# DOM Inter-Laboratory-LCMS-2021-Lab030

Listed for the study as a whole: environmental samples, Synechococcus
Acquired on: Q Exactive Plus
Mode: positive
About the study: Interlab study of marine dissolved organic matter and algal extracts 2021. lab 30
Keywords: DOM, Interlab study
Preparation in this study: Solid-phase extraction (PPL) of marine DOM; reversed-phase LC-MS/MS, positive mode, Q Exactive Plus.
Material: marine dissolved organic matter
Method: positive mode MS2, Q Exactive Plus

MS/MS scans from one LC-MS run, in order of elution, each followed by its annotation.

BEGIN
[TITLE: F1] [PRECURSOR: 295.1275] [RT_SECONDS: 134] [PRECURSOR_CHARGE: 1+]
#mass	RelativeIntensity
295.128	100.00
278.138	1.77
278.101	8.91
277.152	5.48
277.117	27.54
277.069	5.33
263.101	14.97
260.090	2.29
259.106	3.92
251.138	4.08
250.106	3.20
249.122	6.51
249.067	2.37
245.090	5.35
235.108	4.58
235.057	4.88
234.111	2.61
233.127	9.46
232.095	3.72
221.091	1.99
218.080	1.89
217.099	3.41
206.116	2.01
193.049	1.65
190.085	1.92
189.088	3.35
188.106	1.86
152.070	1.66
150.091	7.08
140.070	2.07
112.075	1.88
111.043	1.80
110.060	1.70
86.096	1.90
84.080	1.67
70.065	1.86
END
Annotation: Ion formula C14H19N2O5+; adduct and structure open.
Annotated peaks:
m/z 295.128 C14H19N2O5+ (precursor)
m/z 278.101 C14H16NO5+ loss of NH3
m/z 277.117 C14H17N2O4+ loss of H2O
m/z 263.101 C13H15N2O4+ loss of CH4O
m/z 260.090 C14H14NO4+ loss of H2O + NH3
m/z 259.106 C14H15N2O3+ loss of 2 H2O
m/z 251.138 C13H19N2O3+ loss of CO2
m/z 250.106 C13H16NO4+ loss of CH3NO
m/z 249.122 C13H17N2O3+ loss of CH2O2
m/z 245.090 C13H13N2O3+ loss of CH6O2
m/z 234.111 C13H16NO3+ loss of CH3NO2
m/z 233.127 C13H17N2O2+ loss of CH2O3
m/z 232.095 C13H14NO3+ loss of CH5NO2
m/z 221.091 C11H13N2O3+ loss of C3H6O2
m/z 218.080 C12H12NO3+ loss of C2H7NO2
m/z 206.116 C12H16NO2+ loss of C2H3NO3
m/z 193.049 C10H9O4+ loss of C4H10N2O
m/z 190.085 C11H12NO2+ loss of C3H7NO3
m/z 188.106 C12H14NO+ loss of C2H5NO4
m/z 152.070 C8H10NO2+ loss of C6H9NO3
m/z 150.091 C9H12NO+ loss of C5H7NO4
m/z 140.070 C7H10NO2+ loss of C7H9NO3
m/z 112.075 C6H10NO+ loss of C8H9NO4
m/z 111.043 C6H7O2+ loss of C8H12N2O3
m/z 110.060 C6H8NO+ loss of C8H11NO4
m/z 86.096 C5H12N+
m/z 84.080 C5H10N+
m/z 70.065 C4H8N+

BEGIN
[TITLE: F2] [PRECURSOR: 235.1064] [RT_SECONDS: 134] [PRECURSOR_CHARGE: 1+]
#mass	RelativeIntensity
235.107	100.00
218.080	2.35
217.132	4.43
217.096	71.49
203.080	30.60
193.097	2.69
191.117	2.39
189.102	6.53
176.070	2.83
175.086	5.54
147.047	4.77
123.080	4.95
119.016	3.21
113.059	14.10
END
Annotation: Ion formula C12H15N2O3+; adduct and structure open.
Annotated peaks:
m/z 235.107 C12H15N2O3+ (precursor)
m/z 217.096 C12H13N2O2+ loss of H2O
m/z 203.080 C11H11N2O2+ loss of CH4O
m/z 189.102 C11H13N2O+ loss of CH2O2
m/z 175.086 C10H11N2O+ loss of C2H4O2
m/z 123.080 C8H11O+ loss of C4H4N2O2
m/z 113.059 C6H9O2+ loss of C6H6N2O

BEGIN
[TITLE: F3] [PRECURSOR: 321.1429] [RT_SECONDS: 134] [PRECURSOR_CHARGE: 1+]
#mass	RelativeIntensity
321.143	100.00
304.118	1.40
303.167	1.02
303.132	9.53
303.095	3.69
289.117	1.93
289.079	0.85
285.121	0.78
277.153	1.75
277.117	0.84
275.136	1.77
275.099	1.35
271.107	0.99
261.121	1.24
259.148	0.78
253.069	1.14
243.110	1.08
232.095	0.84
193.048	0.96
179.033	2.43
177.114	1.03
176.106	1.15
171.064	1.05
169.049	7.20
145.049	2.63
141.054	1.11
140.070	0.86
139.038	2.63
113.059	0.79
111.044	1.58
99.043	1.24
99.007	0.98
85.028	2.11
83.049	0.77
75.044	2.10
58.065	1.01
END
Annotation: Ion formula C16H21N2O5+; adduct and structure open.
Annotated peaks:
m/z 321.143 C16H21N2O5+ (precursor)
m/z 303.132 C16H19N2O4+ loss of H2O
m/z 289.117 C15H17N2O4+ loss of CH4O
m/z 285.121 C16H17N2O3+ loss of 2 H2O
m/z 277.153 C15H21N2O3+ loss of CO2
m/z 277.117 C14H17N2O4+ loss of C2H4O
m/z 271.107 C15H15N2O3+ loss of CH6O2
m/z 261.121 C14H17N2O3+ loss of C2H4O2
m/z 243.110 C14H15N2O2+ loss of C2H6O3
m/z 232.095 C13H14NO3+ loss of C3H7NO2
m/z 193.048 C10H9O4+ loss of C6H12N2O
m/z 179.033 C9H7O4+ loss of C7H14N2O
m/z 177.114 C11H15NO+•
m/z 176.106 C11H14NO+ loss of C5H7NO4
m/z 171.064 C8H11O4+ loss of C8H10N2O
m/z 169.049 C8H9O4+ loss of C8H12N2O
m/z 145.049 C6H9O4+ loss of C10H12N2O
m/z 141.054 C7H9O3+ loss of C9H12N2O2
m/z 140.070 C7H10NO2+ loss of C9H11NO3
m/z 139.038 C7H7O3+ loss of C9H14N2O2
m/z 113.059 C6H9O2+
m/z 111.044 C6H7O2+
m/z 99.043 C5H7O2+
m/z 99.007 C4H3O3+
m/z 85.028 C4H5O2+
m/z 83.049 C5H7O+
m/z 75.044 C3H7O2+
m/z 58.065 C3H8N+

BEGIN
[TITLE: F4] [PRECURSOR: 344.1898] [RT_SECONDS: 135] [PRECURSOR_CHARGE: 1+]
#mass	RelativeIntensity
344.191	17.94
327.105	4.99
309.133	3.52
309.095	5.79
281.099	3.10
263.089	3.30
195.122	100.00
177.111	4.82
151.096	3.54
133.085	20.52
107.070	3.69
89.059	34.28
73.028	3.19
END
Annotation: Likely formula C13H26O9 ([M+NH4]+, ion C13H30NO9+).
Annotated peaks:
m/z 344.191 C13H30NO9+ (precursor)
m/z 195.122 C8H19O5+ loss of C5H11NO4
m/z 177.111 C8H17O4+ loss of C5H13NO5
m/z 133.085 C6H13O3+
m/z 89.059 C4H9O2+
Ranked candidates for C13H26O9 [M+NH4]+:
OCCOCCOCCOCCOC1OCC(O)C(O)C1O (in silico) 13%
OCCOCCOCCOCCOC1OC(CO)C(O)C1O (in silico) 4%
none of these 83%

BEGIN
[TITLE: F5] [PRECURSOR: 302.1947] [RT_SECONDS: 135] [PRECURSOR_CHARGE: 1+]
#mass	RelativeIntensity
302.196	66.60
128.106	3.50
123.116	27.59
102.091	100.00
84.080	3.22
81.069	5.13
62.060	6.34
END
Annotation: Unassigned.

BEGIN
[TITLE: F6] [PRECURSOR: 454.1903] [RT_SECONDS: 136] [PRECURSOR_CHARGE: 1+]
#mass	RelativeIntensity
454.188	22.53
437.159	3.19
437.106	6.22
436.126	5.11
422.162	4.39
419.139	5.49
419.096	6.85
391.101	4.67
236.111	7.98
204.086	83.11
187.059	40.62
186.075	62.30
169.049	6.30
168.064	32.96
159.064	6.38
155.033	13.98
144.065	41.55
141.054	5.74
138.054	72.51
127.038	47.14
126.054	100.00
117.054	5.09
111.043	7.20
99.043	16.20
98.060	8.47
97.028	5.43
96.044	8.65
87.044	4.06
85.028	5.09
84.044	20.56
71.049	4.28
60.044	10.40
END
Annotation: Likely formula C18H31NO12 ([M+H]+, ion C18H32NO12+).
Annotated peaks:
m/z 454.188 C18H32NO12+ (precursor)
m/z 236.111 C9H18NO6+
m/z 204.086 C8H14NO5+
m/z 187.059 C8H11O5+
m/z 186.075 C8H12NO4+
m/z 169.049 C8H9O4+
m/z 168.064 C8H10NO3+
m/z 159.064 C7H11O4+
m/z 155.033 C7H7O4+
m/z 144.065 C6H10NO3+
m/z 141.054 C7H9O3+
m/z 138.054 C7H8NO2+
m/z 127.038 C6H7O3+
m/z 126.054 C6H8NO2+
m/z 117.054 C5H9O3+
m/z 111.043 C6H7O2+
m/z 99.043 C5H7O2+
m/z 98.060 C5H8NO+
m/z 97.028 C5H5O2+
m/z 96.044 C5H6NO+
m/z 87.044 C4H7O2+
m/z 85.028 C4H5O2+
m/z 84.044 C4H6NO+
m/z 71.049 C4H7O+
m/z 60.044 C2H6NO+

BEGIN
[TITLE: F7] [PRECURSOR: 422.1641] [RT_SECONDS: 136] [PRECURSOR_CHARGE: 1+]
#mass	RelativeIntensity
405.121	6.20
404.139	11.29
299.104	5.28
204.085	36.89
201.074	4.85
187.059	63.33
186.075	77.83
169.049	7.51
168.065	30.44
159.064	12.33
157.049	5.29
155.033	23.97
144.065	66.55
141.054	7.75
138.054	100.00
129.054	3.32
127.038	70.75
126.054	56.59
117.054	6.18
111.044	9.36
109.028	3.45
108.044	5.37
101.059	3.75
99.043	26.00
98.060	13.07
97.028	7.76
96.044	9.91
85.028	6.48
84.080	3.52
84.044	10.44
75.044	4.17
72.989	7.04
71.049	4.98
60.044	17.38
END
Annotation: Ion formula C17H28NO11+; adduct and structure open.
Annotated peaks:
m/z 204.085 C8H14NO5+
m/z 201.074 C9H13O5+
m/z 187.059 C8H11O5+
m/z 186.075 C8H12NO4+
m/z 169.049 C8H9O4+
m/z 168.065 C8H10NO3+
m/z 159.064 C7H11O4+
m/z 157.049 C7H9O4+
m/z 155.033 C7H7O4+
m/z 144.065 C6H10NO3+
m/z 141.054 C7H9O3+
m/z 138.054 C7H8NO2+
m/z 127.038 C6H7O3+
m/z 126.054 C6H8NO2+
m/z 117.054 C5H9O3+
m/z 111.044 C6H7O2+
m/z 108.044 C6H6NO+
m/z 99.043 C5H7O2+
m/z 98.060 C5H8NO+
m/z 97.028 C5H5O2+
m/z 96.044 C5H6NO+
m/z 85.028 C4H5O2+
m/z 84.044 C4H6NO+
m/z 75.044 C3H7O2+
m/z 71.049 C4H7O+
m/z 60.044 C2H6NO+

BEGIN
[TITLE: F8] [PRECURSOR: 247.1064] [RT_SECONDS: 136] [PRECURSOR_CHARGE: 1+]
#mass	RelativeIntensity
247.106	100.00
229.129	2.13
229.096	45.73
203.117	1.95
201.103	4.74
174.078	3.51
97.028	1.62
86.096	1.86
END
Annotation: Ion formula C13H15N2O3+; adduct and structure open.
Annotated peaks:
m/z 247.106 C13H15N2O3+ (precursor)
m/z 229.096 C13H13N2O2+ loss of H2O
m/z 203.117 C12H15N2O+ loss of CO2

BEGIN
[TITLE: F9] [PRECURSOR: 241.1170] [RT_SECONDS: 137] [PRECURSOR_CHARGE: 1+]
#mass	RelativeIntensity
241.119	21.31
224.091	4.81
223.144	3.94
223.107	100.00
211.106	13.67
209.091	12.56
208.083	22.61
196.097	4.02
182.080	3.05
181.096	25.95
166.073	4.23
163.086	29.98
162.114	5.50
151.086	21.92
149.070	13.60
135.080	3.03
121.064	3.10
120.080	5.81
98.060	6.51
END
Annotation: Likely formula C11H16N2O4 ([M+H]+, ion C11H17N2O4+). Likely class: Benzene and substituted derivatives.
Annotated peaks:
m/z 241.119 C11H17N2O4+ (precursor)
m/z 224.091 C11H14NO4+ loss of NH3
m/z 223.107 C11H15N2O3+ loss of H2O
m/z 211.106 C10H15N2O3+ loss of CH2O
m/z 209.091 C10H13N2O3+ loss of CH4O
m/z 208.083 C10H12N2O3+•
m/z 181.096 C9H13N2O2+ loss of C2H4O2
m/z 163.086 C9H11N2O+ loss of C2H6O3
m/z 151.086 C8H11N2O+ loss of C3H6O3
m/z 149.070 C8H9N2O+ loss of C3H8O3
m/z 120.080 C8H10N+ loss of C3H7NO4
m/z 98.060 C5H8NO+ loss of C6H9NO3

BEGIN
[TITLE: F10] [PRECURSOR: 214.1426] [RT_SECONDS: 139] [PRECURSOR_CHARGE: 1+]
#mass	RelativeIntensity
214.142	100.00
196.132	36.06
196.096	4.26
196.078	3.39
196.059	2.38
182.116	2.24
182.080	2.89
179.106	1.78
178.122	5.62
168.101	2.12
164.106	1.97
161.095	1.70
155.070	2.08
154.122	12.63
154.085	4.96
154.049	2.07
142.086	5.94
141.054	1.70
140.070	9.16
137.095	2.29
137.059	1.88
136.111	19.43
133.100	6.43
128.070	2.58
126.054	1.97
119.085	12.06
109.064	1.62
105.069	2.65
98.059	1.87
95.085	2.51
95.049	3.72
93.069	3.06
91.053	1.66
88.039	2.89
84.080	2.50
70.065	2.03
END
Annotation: Ion formula C11H20NO3+; adduct and structure open.
Annotated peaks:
m/z 214.142 C11H20NO3+ (precursor)
m/z 196.132 C11H18NO2+ loss of H2O
m/z 182.116 C10H16NO2+ loss of CH4O
m/z 179.106 C11H15O2+ loss of H2O + NH3
m/z 178.122 C11H16NO+ loss of 2 H2O
m/z 168.101 C9H14NO2+ loss of C2H6O
m/z 164.106 C10H14NO+ loss of CH6O2
m/z 161.095 C11H13O+ loss of 2 H2O + NH3
m/z 155.070 C8H11O3+ loss of C3H9N
m/z 154.122 C9H16NO+ loss of C2H4O2
m/z 154.085 C8H12NO2+ loss of C3H8O
m/z 142.086 C7H12NO2+ loss of C4H8O
m/z 141.054 C7H9O3+ loss of C4H11N
m/z 140.070 C7H10NO2+ loss of C4H10O
m/z 137.095 C9H13O+ loss of C2H7NO2
m/z 137.059 C8H9O2+ loss of C3H11NO
m/z 136.111 C9H14N+ loss of C2H6O3
m/z 133.100 C10H13+ loss of CH7NO3
m/z 128.070 C6H10NO2+ loss of C5H10O
m/z 126.054 C6H8NO2+ loss of C5H12O
m/z 119.085 C9H11+ loss of C2H9NO3
m/z 109.064 C7H9O+ loss of C4H11NO2
m/z 105.069 C8H9+ loss of C3H11NO3
m/z 98.059 C5H8NO+ loss of C6H12O2
m/z 95.085 C7H11+ loss of C4H9NO3
m/z 95.049 C6H7O+ loss of C5H13NO2
m/z 93.069 C7H9+ loss of C4H11NO3
m/z 91.053 C7H7+ loss of C4H13NO3
m/z 88.039 C3H6NO2+ loss of C8H14O
m/z 84.080 C5H10N+ loss of C6H10O3
m/z 70.065 C4H8N+ loss of C7H12O3

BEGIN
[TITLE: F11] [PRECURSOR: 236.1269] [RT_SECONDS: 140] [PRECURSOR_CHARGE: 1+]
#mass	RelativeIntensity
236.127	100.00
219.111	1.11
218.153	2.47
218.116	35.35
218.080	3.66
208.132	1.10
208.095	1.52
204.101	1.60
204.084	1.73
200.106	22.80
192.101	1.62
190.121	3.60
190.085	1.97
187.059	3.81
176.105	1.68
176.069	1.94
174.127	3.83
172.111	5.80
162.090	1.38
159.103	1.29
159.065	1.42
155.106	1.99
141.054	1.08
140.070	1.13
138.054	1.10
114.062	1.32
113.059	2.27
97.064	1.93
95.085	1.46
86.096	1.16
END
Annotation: Likely formula C13H17NO3 ([M+H]+, ion C13H18NO3+).
Annotated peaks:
m/z 236.127 C13H18NO3+ (precursor)
m/z 218.116 C13H16NO2+ loss of H2O
m/z 208.095 C11H14NO3+ loss of C2H4
m/z 204.101 C12H14NO2+ loss of CH4O
m/z 200.106 C13H14NO+ loss of 2 H2O
m/z 192.101 C11H14NO2+ loss of C2H4O
m/z 190.121 C12H16NO+ loss of CH2O2
m/z 190.085 C11H12NO2+ loss of C2H6O
m/z 176.069 C10H10NO2+ loss of C3H8O
m/z 174.127 C12H16N+ loss of CH2O3
m/z 172.111 C12H14N+ loss of CH2O2 + H2O
m/z 155.106 C9H15O2+ loss of C4H3NO
m/z 113.059 C6H9O2+ loss of C7H9NO
m/z 97.064 C6H9O+ loss of C7H9NO2
m/z 95.085 C7H11+ loss of C6H7NO3
Ranked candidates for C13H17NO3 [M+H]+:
Virosine B, O=C1C=C2CC3C(O)CC2(O1)C1CCCCN31 8%
O=C1C=C2CC(O)C3CC2(O1)C1CCCCN31 4%
none of these 88%

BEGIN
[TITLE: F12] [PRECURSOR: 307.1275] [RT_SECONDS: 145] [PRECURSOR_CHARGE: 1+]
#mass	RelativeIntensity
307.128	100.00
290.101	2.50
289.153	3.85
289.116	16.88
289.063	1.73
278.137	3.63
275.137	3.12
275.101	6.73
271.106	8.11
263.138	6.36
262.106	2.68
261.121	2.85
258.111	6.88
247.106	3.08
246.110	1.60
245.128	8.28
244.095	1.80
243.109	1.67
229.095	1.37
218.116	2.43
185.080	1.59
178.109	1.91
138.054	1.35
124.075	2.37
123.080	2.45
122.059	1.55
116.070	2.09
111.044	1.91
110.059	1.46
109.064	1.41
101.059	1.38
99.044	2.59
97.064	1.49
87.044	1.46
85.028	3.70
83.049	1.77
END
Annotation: Ion formula C15H19N2O5+; adduct and structure open.
Annotated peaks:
m/z 307.128 C15H19N2O5+ (precursor)
m/z 290.101 C15H16NO5+ loss of NH3
m/z 289.116 C15H17N2O4+ loss of H2O
m/z 275.101 C14H15N2O4+ loss of CH4O
m/z 271.106 C15H15N2O3+ loss of 2 H2O
m/z 263.138 C14H19N2O3+ loss of CO2
m/z 262.106 C14H16NO4+ loss of CH3NO
m/z 261.121 C14H17N2O3+ loss of CH2O2
m/z 247.106 C13H15N2O3+ loss of C2H4O2
m/z 246.110 C14H16NO3+ loss of CH3NO2
m/z 245.128 C14H17N2O2+ loss of CH2O3
m/z 244.095 C14H14NO3+ loss of CH5NO2
m/z 229.095 C13H13N2O2+ loss of C2H6O3
m/z 218.116 C13H16NO2+ loss of C2H3NO3
m/z 185.080 C9H13O4+ loss of C6H6N2O
m/z 178.109 C10H14N2O+•
m/z 138.054 C7H8NO2+ loss of C8H11NO3
m/z 124.075 C7H10NO+ loss of C8H9NO4
m/z 123.080 C8H11O+ loss of C7H8N2O4
m/z 122.059 C7H8NO+ loss of C8H11NO4
m/z 116.070 C5H10NO2+ loss of C10H9NO3
m/z 111.044 C6H7O2+ loss of C9H12N2O3
m/z 110.059 C6H8NO+ loss of C9H11NO4
m/z 109.064 C7H9O+ loss of C8H10N2O4
m/z 101.059 C5H9O2+
m/z 99.044 C5H7O2+
m/z 97.064 C6H9O+
m/z 87.044 C4H7O2+
m/z 85.028 C4H5O2+
m/z 83.049 C5H7O+

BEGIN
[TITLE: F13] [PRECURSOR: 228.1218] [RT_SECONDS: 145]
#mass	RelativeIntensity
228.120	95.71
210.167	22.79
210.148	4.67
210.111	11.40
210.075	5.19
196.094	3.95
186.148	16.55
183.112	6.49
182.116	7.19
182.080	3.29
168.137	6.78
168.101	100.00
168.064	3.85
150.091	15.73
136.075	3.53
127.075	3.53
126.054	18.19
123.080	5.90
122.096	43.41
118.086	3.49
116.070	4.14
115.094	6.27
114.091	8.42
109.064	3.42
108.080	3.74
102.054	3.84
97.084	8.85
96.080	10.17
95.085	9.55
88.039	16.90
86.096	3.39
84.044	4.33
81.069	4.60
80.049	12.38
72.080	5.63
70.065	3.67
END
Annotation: No confident match or formula.

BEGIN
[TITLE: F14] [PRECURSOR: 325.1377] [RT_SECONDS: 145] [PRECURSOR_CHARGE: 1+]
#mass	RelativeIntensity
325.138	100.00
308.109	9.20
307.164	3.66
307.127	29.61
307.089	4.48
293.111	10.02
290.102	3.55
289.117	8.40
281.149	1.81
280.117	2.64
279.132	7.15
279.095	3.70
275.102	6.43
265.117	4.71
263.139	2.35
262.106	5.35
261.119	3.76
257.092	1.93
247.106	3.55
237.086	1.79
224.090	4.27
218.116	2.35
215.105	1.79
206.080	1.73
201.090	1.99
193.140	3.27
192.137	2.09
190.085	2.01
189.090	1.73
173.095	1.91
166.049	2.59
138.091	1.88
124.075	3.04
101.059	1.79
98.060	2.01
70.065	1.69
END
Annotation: Ion formula C15H21N2O6+; adduct and structure open.
Annotated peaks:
m/z 325.138 C15H21N2O6+ (precursor)
m/z 307.127 C15H19N2O5+ loss of H2O
m/z 293.111 C14H17N2O5+ loss of CH4O
m/z 289.117 C15H17N2O4+ loss of 2 H2O
m/z 281.149 C14H21N2O4+ loss of CO2
m/z 280.117 C14H18NO5+ loss of CH3NO
m/z 279.132 C14H19N2O4+ loss of CH2O2
m/z 279.095 C13H15N2O5+ loss of C2H6O
m/z 275.102 C14H15N2O4+ loss of CH6O2
m/z 265.117 C13H17N2O4+ loss of C2H4O2
m/z 262.106 C14H16NO4+ loss of CH5NO2
m/z 247.106 C13H15N2O3+ loss of C2H6O3
m/z 237.086 C11H13N2O4+ loss of C4H8O2
m/z 224.090 C11H14NO4+ loss of C4H7NO2
m/z 218.116 C13H16NO2+ loss of C2H5NO4
m/z 215.105 C14H15O2+ loss of CH6N2O4
m/z 206.080 C11H12NO3+ loss of C4H9NO3
m/z 201.090 C13H13O2+ loss of C2H8N2O4
m/z 192.137 C12H18NO+ loss of C3H3NO5
m/z 190.085 C11H12NO2+ loss of C4H9NO4
m/z 189.090 C12H13O2+ loss of C3H8N2O4
m/z 173.095 C12H13O+ loss of C3H8N2O5
m/z 166.049 C8H8NO3+ loss of C7H13NO3
m/z 138.091 C8H12NO+ loss of C7H9NO5
m/z 124.075 C7H10NO+
m/z 101.059 C5H9O2+
m/z 98.060 C5H8NO+
m/z 70.065 C4H8N+

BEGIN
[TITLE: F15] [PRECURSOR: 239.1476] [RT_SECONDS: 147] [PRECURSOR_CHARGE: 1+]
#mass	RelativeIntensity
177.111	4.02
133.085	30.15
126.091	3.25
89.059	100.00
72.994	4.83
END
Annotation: Ion formula C10H23O6+; adduct and structure open. May be an in-source fragment.
Annotated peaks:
m/z 177.111 C8H17O4+ loss of C2H6O2
m/z 133.085 C6H13O3+ loss of C4H10O3
m/z 89.059 C4H9O2+ loss of C6H14O4

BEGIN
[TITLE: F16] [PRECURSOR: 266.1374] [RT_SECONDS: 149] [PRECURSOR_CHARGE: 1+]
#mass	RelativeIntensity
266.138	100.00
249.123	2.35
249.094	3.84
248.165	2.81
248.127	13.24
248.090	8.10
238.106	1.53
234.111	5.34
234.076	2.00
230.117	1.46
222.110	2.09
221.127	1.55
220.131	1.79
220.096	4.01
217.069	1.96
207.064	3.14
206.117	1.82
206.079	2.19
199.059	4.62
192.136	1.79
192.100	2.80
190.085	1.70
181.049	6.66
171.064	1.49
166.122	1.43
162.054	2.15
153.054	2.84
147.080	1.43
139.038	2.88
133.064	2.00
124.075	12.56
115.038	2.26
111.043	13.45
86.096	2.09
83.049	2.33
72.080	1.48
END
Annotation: Ion formula C14H20NO4+; adduct and structure open.
Annotated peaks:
m/z 266.138 C14H20NO4+ (precursor)
m/z 248.127 C14H18NO3+ loss of H2O
m/z 238.106 C12H16NO4+ loss of C2H4
m/z 234.111 C13H16NO3+ loss of CH4O
m/z 230.117 C14H16NO2+ loss of 2 H2O
m/z 222.110 C12H16NO3+ loss of C2H4O
m/z 220.131 C13H18NO2+ loss of CH2O2
m/z 220.096 C12H14NO3+ loss of C2H6O
m/z 207.064 C11H11O4+ loss of C3H9N
m/z 206.117 C12H16NO2+ loss of C2H4O2
m/z 206.079 C11H12NO3+ loss of C3H8O
m/z 192.136 C12H18NO+ loss of C2H2O3
m/z 192.100 C11H14NO2+ loss of C3H6O2
m/z 190.085 C11H12NO2+ loss of C3H8O2
m/z 181.049 C9H9O4+ loss of C5H11N
m/z 171.064 C8H11O4+ loss of C6H9N
m/z 166.122 C10H16NO+ loss of C4H4O3
m/z 162.054 C9H8NO2+ loss of C5H12O2
m/z 153.054 C8H9O3+ loss of C6H11NO
m/z 147.080 C10H11O+ loss of C4H9NO3
m/z 139.038 C7H7O3+ loss of C7H13NO
m/z 133.064 C9H9O+ loss of C5H11NO3
m/z 124.075 C7H10NO+ loss of C7H10O3
m/z 115.038 C5H7O3+ loss of C9H13NO
m/z 111.043 C6H7O2+ loss of C8H13NO2
m/z 86.096 C5H12N+ loss of C9H8O4
m/z 83.049 C5H7O+ loss of C9H13NO3
m/z 72.080 C4H10N+ loss of C10H10O4

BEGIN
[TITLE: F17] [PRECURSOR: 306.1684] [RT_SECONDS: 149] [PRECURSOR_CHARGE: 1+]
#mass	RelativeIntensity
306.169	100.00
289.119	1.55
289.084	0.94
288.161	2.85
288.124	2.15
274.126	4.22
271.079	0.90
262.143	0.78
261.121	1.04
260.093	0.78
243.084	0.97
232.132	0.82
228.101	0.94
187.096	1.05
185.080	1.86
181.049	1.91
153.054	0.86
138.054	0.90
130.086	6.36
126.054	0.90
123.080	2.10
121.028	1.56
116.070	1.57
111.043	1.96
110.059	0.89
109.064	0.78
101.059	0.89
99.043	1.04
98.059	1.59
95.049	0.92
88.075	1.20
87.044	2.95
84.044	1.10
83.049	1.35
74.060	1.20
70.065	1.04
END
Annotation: Ion formula C17H24NO4+; adduct and structure open.
Annotated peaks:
m/z 306.169 C17H24NO4+ (precursor)
m/z 232.132 C14H18NO2+ loss of C3H6O2
m/z 228.101 C14H14NO2+ loss of C3H10O2
m/z 187.096 C9H15O4+ loss of C8H9N
m/z 185.080 C9H13O4+ loss of C8H11N
m/z 181.049 C9H9O4+ loss of C8H15N
m/z 153.054 C8H9O3+ loss of C9H15NO
m/z 138.054 C7H8NO2+ loss of C10H16O2
m/z 130.086 C6H12NO2+ loss of C11H12O2
m/z 126.054 C6H8NO2+ loss of C11H16O2
m/z 123.080 C8H11O+ loss of C9H13NO3
m/z 121.028 C7H5O2+ loss of C10H19NO2
m/z 116.070 C5H10NO2+ loss of C12H14O2
m/z 111.043 C6H7O2+ loss of C11H17NO2
m/z 110.059 C6H8NO+ loss of C11H16O3
m/z 109.064 C7H9O+ loss of C10H15NO3
m/z 101.059 C5H9O2+
m/z 99.043 C5H7O2+
m/z 98.059 C5H8NO+
m/z 95.049 C6H7O+
m/z 88.075 C4H10NO+
m/z 87.044 C4H7O2+
m/z 84.044 C4H6NO+
m/z 83.049 C5H7O+
m/z 74.060 C3H8NO+
m/z 70.065 C4H8N+

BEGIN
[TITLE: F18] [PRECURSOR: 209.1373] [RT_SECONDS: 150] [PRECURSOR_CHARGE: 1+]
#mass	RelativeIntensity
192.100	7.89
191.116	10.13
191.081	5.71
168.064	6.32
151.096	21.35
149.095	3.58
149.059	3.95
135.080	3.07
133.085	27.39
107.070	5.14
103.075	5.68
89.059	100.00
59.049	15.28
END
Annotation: Likely formula C9H20O5 ([M+H]+, ion C9H21O5+).
Annotated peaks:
m/z 151.096 C6H15O4+ loss of C3H6O
m/z 133.085 C6H13O3+ loss of C3H8O2
m/z 107.070 C4H11O3+ loss of C5H10O2
m/z 103.075 C5H11O2+ loss of C4H10O3
m/z 89.059 C4H9O2+ loss of C5H12O3
m/z 59.049 C3H7O+ loss of C6H14O4
Ranked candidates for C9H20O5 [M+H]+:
2-[2-[2-(2-hydroxyethoxy)ethoxy]ethoxy]propan-1-ol, CC(CO)OCCOCCOCCO (in silico) 5%
1-[2-[2-(2-hydroxyethoxy)ethoxy]ethoxy]propan-1-ol, CCC(O)OCCOCCOCCO 5%
3-[2-[2-(2-hydroxyethoxy)ethoxy]ethoxy]propan-1-ol, OCCCOCCOCCOCCO (in silico) 3%
none of these 87%
